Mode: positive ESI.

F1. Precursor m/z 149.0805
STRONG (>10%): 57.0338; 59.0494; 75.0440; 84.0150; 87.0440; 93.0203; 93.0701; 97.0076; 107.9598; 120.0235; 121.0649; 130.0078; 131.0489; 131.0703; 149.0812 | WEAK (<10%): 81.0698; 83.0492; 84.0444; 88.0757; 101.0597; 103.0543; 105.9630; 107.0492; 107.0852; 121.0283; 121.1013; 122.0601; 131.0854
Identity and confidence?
Ion formula C6H13O4+; adduct and structure open. Retention 169 s.
Peak formulas, by exact mass: 149.0812 C6H13O4+ precursor; 131.0703 C6H11O3+ loss of H2O; 101.0597 C5H9O2+ loss of CH4O2; 87.0440 C4H7O2+ loss of C2H6O2; 75.0440 C3H7O2+ loss of C3H6O2; 59.0494 C3H7O+ loss of C3H6O3; 57.0338 C3H5O+ loss of C3H8O3

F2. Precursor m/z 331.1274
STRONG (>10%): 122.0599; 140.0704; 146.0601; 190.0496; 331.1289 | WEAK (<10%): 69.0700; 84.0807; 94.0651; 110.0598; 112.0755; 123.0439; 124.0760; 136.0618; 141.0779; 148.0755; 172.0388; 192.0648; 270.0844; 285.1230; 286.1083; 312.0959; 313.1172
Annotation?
Tentative composition C17H19N2O5+. Retention 171 s.
Peak formulas, by exact mass: 331.1289 C17H19N2O5+ precursor; 313.1172 C17H17N2O4+ loss of H2O; 192.0648 C10H10NO3+ loss of C7H9NO2; 190.0496 C10H8NO3+ loss of C7H11NO2; 148.0755 C9H10NO+ loss of C8H9NO4; 146.0601 C9H8NO+ loss of C8H11NO4; 140.0704 C7H10NO2+ loss of C10H9NO3; 122.0599 C7H8NO+

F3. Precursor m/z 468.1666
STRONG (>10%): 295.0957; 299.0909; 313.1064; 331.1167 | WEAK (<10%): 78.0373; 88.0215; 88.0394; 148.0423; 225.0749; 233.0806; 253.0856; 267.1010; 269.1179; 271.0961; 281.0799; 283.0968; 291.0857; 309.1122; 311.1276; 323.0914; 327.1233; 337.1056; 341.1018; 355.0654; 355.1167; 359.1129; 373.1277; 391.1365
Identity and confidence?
Unknown. Retention 177 s.

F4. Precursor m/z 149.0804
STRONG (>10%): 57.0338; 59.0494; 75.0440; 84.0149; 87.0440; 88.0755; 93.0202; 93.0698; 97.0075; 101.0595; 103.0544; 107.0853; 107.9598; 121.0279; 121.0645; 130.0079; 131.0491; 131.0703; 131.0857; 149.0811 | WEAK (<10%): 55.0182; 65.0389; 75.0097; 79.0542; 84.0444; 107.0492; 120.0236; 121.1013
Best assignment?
Ion formula C6H13O4+; adduct and structure open. Retention 179 s.
Peak formulas, by exact mass: 149.0811 C6H13O4+ precursor; 131.0703 C6H11O3+ loss of H2O; 101.0595 C5H9O2+ loss of CH4O2; 87.0440 C4H7O2+ loss of C2H6O2; 75.0440 C3H7O2+ loss of C3H6O2; 65.0389 C5H5+ loss of CH8O4; 59.0494 C3H7O+ loss of C3H6O3; 57.0338 C3H5O+ loss of C3H8O3; 55.0182 C3H3O+ loss of C3H10O3

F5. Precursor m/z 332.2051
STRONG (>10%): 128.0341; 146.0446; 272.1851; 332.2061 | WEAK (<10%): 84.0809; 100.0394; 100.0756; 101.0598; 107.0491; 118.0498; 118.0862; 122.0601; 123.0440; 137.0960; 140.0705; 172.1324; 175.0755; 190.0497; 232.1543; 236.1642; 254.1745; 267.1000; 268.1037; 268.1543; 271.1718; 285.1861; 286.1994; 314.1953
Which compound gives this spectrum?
Likely formula C16H29NO6 ([M+H]+, ion C16H30NO6+). Retention 189 s.
Peak formulas, by exact mass: 332.2061 C16H30NO6+ precursor; 272.1851 C14H26NO4+ loss of C2H4O2; 236.1642 C14H22NO2+ loss of C2H8O4; 146.0446 C5H8NO4+ loss of C11H22O2; 128.0341 C5H6NO3+

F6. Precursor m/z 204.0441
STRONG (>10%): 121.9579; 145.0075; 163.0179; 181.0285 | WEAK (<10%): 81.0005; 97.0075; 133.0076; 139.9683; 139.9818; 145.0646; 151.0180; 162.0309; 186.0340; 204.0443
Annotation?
No confident match or formula. Retention 189 s.

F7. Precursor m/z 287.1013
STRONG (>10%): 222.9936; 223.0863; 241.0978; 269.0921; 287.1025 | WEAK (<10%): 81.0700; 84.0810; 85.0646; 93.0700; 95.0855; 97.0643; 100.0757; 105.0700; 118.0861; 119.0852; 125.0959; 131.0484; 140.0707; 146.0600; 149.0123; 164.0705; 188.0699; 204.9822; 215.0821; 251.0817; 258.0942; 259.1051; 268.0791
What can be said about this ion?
Likely formula C15H14N2O4 ([M+H]+, ion C15H15N2O4+). Retention 197 s.
Candidates for C15H14N2O4 [M+H]+, with the chance of each: 18% Nc1ccc(Cc2ccc(N)c(C(=O)O)c2)cc1C(=O)O; 8% O=C(NC(Cc1ccccc1)C(=O)O)c1ccc[nH]c1=O; 74% none of these
Peak formulas, by exact mass: 287.1025 C15H15N2O4+ precursor; 269.0921 C15H13N2O3+ loss of H2O; 251.0817 C15H11N2O2+ loss of 2 H2O; 241.0978 C14H13N2O2+ loss of CH2O2; 223.0863 C14H11N2O+ loss of CH2O2 + H2O; 215.0821 C12H11N2O2+ loss of C3H4O2; 188.0699 C11H10NO2+ loss of C4H5NO2; 146.0600 C9H8NO+ loss of C6H7NO3; 140.0707 C7H10NO2+ loss of C8H5NO2; 131.0484 C9H7O+ loss of C6H8N2O3; 119.0852 C9H11+ loss of C6H4N2O4; 105.0700 C8H9+ loss of C7H6N2O4; 100.0757 C5H10NO+ loss of C10H5NO3; 97.0643 C6H9O+ loss of C9H6N2O3; 95.0855 C7H11+ loss of C8H4N2O4; 93.0700 C7H9+ loss of C8H6N2O4; 85.0646 C5H9O+; 84.0810 C5H10N+; 81.0700 C6H9+

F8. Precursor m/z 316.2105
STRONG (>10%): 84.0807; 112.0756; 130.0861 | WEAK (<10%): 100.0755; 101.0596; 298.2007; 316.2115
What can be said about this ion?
Likely formula C16H29NO5 ([M+H]+, ion C16H30NO5+). Retention 198 s.
Peak formulas, by exact mass: 316.2115 C16H30NO5+ precursor; 130.0861 C6H12NO2+ loss of C10H18O3; 112.0756 C6H10NO+; 84.0807 C5H10N+

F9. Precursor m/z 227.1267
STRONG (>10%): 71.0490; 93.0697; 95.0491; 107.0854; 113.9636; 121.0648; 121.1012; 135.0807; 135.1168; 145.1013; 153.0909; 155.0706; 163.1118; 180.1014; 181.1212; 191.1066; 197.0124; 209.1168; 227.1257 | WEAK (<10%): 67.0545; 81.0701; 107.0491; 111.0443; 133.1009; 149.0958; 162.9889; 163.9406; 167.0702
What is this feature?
Ion formula C12H19O4+; adduct and structure open. Retention 205 s.
Peak formulas, by exact mass: 227.1257 C12H19O4+ precursor; 209.1168 C12H17O3+ loss of H2O; 191.1066 C12H15O2+ loss of 2 H2O; 181.1212 C11H17O2+ loss of CH2O2; 167.0702 C9H11O3+ loss of C3H8O; 163.1118 C11H15O+ loss of CH2O2 + H2O; 155.0706 C8H11O3+ loss of C4H8O; 153.0909 C9H13O2+ loss of C3H6O2; 149.0958 C10H13O+ loss of C2H6O3; 145.1013 C11H13+ loss of CH6O4; 135.1168 C10H15+ loss of C2H4O4; 135.0807 C9H11O+ loss of C3H8O3; 133.1009 C10H13+ loss of C2H6O4; 121.1012 C9H13+ loss of C3H6O4; 121.0648 C8H9O+ loss of C4H10O3; 111.0443 C6H7O2+ loss of C6H12O2; 107.0854 C8H11+ loss of C4H8O4; 107.0491 C7H7O+ loss of C5H12O3; 95.0491 C6H7O+ loss of C6H12O3; 93.0697 C7H9+ loss of C5H10O4; 81.0701 C6H9+ loss of C6H10O4; 71.0490 C4H7O+ loss of C8H12O3; 67.0545 C5H7+ loss of C7H12O4

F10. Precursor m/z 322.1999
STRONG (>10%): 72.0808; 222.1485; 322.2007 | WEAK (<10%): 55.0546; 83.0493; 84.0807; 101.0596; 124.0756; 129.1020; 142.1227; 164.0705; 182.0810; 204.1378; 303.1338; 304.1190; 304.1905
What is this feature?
Ion formula C18H28NO4+; adduct and structure open. Retention 205 s.
Peak formulas, by exact mass: 322.2007 C18H28NO4+ precursor; 304.1905 C18H26NO3+ loss of H2O; 222.1485 C13H20NO2+ loss of C5H8O2; 204.1378 C13H18NO+ loss of C5H10O3; 182.0810 C9H12NO3+ loss of C9H16O; 164.0705 C9H10NO2+ loss of C9H18O2; 142.1227 C8H16NO+ loss of C10H12O3; 124.0756 C7H10NO+ loss of C11H18O3; 101.0596 C5H9O2+; 84.0807 C5H10N+; 83.0493 C5H7O+; 72.0808 C4H10N+; 55.0546 C4H7+

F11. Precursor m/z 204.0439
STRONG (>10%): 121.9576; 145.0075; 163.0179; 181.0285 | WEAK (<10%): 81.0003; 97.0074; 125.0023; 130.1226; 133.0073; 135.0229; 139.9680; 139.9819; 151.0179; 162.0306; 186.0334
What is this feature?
No confident match or formula. Retention 205 s.

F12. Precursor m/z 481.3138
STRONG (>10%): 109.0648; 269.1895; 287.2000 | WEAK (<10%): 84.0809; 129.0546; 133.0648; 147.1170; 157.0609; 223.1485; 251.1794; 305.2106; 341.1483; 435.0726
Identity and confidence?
Likely formula C27H44O7 ([M+H]+, ion C27H45O7+). Likely class: Steroids and steroid derivatives. Retention 210 s.
Peak formulas, by exact mass: 305.2106 C19H29O3+ loss of C8H16O4; 287.2000 C19H27O2+ loss of C8H18O5; 251.1794 C19H23+; 109.0648 C7H9O+

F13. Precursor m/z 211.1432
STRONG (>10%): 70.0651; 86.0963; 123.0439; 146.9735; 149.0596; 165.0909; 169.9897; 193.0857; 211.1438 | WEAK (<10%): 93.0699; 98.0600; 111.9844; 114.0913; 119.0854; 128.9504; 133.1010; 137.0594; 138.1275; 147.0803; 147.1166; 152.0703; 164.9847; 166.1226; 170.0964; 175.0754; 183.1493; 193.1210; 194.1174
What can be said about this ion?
Likely formula C11H18N2O2 ([M+H]+, ion C11H19N2O2+). Retention 212 s.
Candidates for C11H18N2O2 [M+H]+, with the chance of each: 14% Cyclo(proline-leucine), CC(C)CC1NC(=O)C2CCCN2C1=O; 86% none of these
Peak formulas, by exact mass: 211.1438 C11H19N2O2+ precursor; 183.1493 C10H19N2O+ loss of CO; 165.0909 C10H13O2+ loss of CH6N2; 152.0703 C8H10NO2+ loss of C3H9N; 138.1275 C9H16N+ loss of C2H3NO2; 123.0439 C7H7O2+ loss of C4H12N2; 114.0913 C6H12NO+ loss of C5H7NO; 98.0600 C5H8NO+ loss of C6H11NO; 86.0963 C5H12N+ loss of C6H7NO2; 70.0651 C4H8N+ loss of C7H11NO2

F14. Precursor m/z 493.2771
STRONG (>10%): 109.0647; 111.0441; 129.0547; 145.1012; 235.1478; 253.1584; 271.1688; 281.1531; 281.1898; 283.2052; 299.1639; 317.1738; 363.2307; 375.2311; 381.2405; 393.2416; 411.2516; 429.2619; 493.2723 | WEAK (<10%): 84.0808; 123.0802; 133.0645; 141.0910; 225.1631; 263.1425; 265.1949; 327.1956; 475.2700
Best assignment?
Ion formula C27H41O8+; adduct and structure open. Retention 216 s.
Peak formulas, by exact mass: 475.2700 C27H39O7+ loss of H2O; 429.2619 C26H37O5+ loss of CH2O2 + H2O; 411.2516 C26H35O4+ loss of CH6O4; 393.2416 C26H33O3+ loss of CH8O5; 375.2311 C26H31O2+ loss of CH10O6; 363.2307 C25H31O2+ loss of C2H10O6; 327.1956 C21H27O3+ loss of C6H14O5; 317.1738 C19H25O4+ loss of C8H16O4; 299.1639 C19H23O3+ loss of C8H18O5; 283.2052 C20H27O+; 281.1898 C20H25O+; 271.1688 C18H23O2+; 265.1949 C20H25+; 263.1425 C19H19O+; 253.1584 C18H21O+; 235.1478 C18H19+; 225.1631 C17H21+; 145.1012 C11H13+; 141.0910 C8H13O2+; 133.0645 C9H9O+; 129.0547 C6H9O3+; 123.0802 C8H11O+; 111.0441 C6H7O2+; 109.0647 C7H9O+

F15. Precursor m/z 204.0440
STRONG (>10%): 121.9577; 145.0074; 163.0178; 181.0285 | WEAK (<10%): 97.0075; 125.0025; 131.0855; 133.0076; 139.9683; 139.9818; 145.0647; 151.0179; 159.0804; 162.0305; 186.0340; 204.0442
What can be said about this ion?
No annotation. Retention 218 s.

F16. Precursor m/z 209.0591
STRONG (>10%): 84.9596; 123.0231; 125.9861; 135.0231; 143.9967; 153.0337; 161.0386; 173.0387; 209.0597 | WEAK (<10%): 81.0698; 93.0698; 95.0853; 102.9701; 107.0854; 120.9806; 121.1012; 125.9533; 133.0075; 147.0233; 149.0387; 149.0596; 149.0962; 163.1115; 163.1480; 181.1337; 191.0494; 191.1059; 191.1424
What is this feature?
Ion formula C14H9O2+; adduct and structure open. May be an in-source fragment. Retention 219 s.

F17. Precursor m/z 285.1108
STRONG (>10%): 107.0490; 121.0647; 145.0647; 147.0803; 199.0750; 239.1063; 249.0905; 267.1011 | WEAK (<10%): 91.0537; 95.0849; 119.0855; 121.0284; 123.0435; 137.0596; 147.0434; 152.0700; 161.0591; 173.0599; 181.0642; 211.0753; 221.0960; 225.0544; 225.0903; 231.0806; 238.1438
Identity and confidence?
Likely formula C17H16O4 ([M+H]+, ion C17H17O4+). Retention 222 s.
Peak formulas, by exact mass: 267.1011 C17H15O3+ loss of H2O; 249.0905 C17H13O2+ loss of 2 H2O; 239.1063 C16H15O2+ loss of CH2O2; 225.0903 C15H13O2+ loss of C2H4O2; 221.0960 C16H13O+ loss of CH2O2 + H2O; 199.0750 C13H11O2+ loss of C4H6O2; 173.0599 C11H9O2+ loss of C6H8O2; 147.0803 C10H11O+ loss of C7H6O3; 145.0647 C10H9O+ loss of C7H8O3; 121.0647 C8H9O+ loss of C9H8O3; 121.0284 C7H5O2+ loss of C10H12O2; 107.0490 C7H7O+ loss of C10H10O3

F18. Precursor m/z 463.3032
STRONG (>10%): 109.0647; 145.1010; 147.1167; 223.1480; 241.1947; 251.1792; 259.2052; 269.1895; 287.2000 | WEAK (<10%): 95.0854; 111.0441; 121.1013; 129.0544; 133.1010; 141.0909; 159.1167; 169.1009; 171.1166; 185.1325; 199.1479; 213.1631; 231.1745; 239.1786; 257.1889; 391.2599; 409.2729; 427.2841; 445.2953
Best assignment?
Ion formula C27H43O6+; adduct and structure open. Retention 225 s.
Peak formulas, by exact mass: 445.2953 C27H41O5+ loss of H2O; 427.2841 C27H39O4+ loss of 2 H2O; 409.2729 C27H37O3+ loss of 3 H2O; 287.2000 C19H27O2+ loss of C8H16O4; 269.1895 C19H25O+ loss of C8H18O5; 259.2052 C18H27O+; 257.1889 C18H25O+; 251.1792 C19H23+; 241.1947 C18H25+; 239.1786 C18H23+; 223.1480 C17H19+; 171.1166 C13H15+; 159.1167 C12H15+; 147.1167 C11H15+; 145.1010 C11H13+; 141.0909 C8H13O2+; 133.1010 C10H13+; 129.0544 C6H9O3+; 121.1013 C9H13+; 111.0441 C6H7O2+; 109.0647 C7H9O+; 95.0854 C7H11+

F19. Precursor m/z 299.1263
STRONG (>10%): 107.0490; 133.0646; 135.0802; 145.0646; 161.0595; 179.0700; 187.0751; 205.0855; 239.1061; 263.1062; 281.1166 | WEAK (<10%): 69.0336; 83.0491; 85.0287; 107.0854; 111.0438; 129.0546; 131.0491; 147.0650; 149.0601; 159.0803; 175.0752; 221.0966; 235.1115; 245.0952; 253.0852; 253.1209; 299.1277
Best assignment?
[M+H]+, C18H18O4, O=C1OCC(Cc2cccc(O)c2)C1Cc1cccc(O)c1, Enterolactone [level 2]. Belongs to Lignans, neolignans and related compounds > Furanoid lignans. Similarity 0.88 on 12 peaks. Retention 228 s.
Peak formulas, by exact mass: 299.1277 C18H19O4+ precursor; 281.1166 C18H17O3+ loss of H2O; 263.1062 C18H15O2+ loss of 2 H2O; 239.1061 C16H15O2+ loss of C2H4O2; 235.1115 C17H15O+ loss of CH2O2 + H2O; 205.0855 C12H13O3+ loss of C6H6O; 187.0751 C12H11O2+ loss of C6H8O2; 179.0700 C10H11O3+ loss of C8H8O; 161.0595 C10H9O2+ loss of C8H10O2; 159.0803 C11H11O+ loss of C7H8O3; 149.0601 C9H9O2+ loss of C9H10O2; 145.0646 C10H9O+ loss of C8H10O3; 133.0646 C9H9O+ loss of C9H10O3; 107.0490 C7H7O+ loss of C11H12O3

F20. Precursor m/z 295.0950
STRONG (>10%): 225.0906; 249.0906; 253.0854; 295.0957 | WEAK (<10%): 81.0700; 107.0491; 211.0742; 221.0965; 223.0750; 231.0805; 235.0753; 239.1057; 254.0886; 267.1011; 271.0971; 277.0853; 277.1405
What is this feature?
Ion formula C18H15O4+; adduct and structure open. Retention 231 s.
Peak formulas, by exact mass: 295.0957 C18H15O4+ precursor; 277.0853 C18H13O3+ loss of H2O; 267.1011 C17H15O3+ loss of CO; 253.0854 C16H13O3+ loss of C2H2O; 249.0906 C17H13O2+ loss of CH2O2; 231.0805 C17H11O+ loss of CH2O2 + H2O; 225.0906 C15H13O2+ loss of C3H2O2; 221.0965 C16H13O+ loss of C2H2O3

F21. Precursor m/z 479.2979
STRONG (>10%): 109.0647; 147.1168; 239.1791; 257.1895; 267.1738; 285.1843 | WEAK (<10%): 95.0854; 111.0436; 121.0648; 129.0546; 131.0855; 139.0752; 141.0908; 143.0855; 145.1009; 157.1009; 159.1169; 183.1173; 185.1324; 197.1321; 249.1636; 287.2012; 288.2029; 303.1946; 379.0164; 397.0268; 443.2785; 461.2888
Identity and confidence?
Ion formula C27H43O7+; adduct and structure open. Retention 232 s.
Peak formulas, by exact mass: 303.1946 C19H27O3+ loss of C8H16O4; 285.1843 C19H25O2+ loss of C8H18O5; 257.1895 C18H25O+; 249.1636 C19H21+; 239.1791 C18H23+; 147.1168 C11H15+; 145.1009 C11H13+; 139.0752 C8H11O2+; 121.0648 C8H9O+; 109.0647 C7H9O+

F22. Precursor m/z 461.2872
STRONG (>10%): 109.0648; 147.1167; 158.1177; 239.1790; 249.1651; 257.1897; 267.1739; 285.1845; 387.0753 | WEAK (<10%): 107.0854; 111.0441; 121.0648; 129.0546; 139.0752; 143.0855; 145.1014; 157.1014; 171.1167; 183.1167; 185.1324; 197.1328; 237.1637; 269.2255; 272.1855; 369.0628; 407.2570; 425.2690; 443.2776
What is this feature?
Ion formula C27H41O6+; adduct and structure open. Retention 232 s.
Peak formulas, by exact mass: 443.2776 C27H39O5+ loss of H2O; 425.2690 C27H37O4+ loss of 2 H2O; 407.2570 C27H35O3+ loss of 3 H2O; 285.1845 C19H25O2+ loss of C8H16O4; 269.2255 C20H29+ loss of C7H12O6; 267.1739 C19H23O+ loss of C8H18O5; 257.1897 C18H25O+; 239.1790 C18H23+; 237.1637 C18H21+; 197.1328 C15H17+; 185.1324 C14H17+; 183.1167 C14H15+; 171.1167 C13H15+; 157.1014 C12H13+; 147.1167 C11H15+; 145.1014 C11H13+; 143.0855 C11H11+; 139.0752 C8H11O2+; 129.0546 C6H9O3+; 121.0648 C8H9O+; 111.0441 C6H7O2+; 109.0648 C7H9O+; 107.0854 C8H11+

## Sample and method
Organism or sample type: Equus quagga boehmi
Acquired on: Q Exactive
Preparation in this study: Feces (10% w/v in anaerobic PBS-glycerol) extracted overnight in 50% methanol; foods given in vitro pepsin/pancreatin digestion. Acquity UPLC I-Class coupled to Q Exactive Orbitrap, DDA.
Material: feces
Method: LC-MS/MS, Q Exactive, DDA
Extract: 50% methanol
Dataset: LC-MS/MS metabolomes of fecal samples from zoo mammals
Tags: Feces
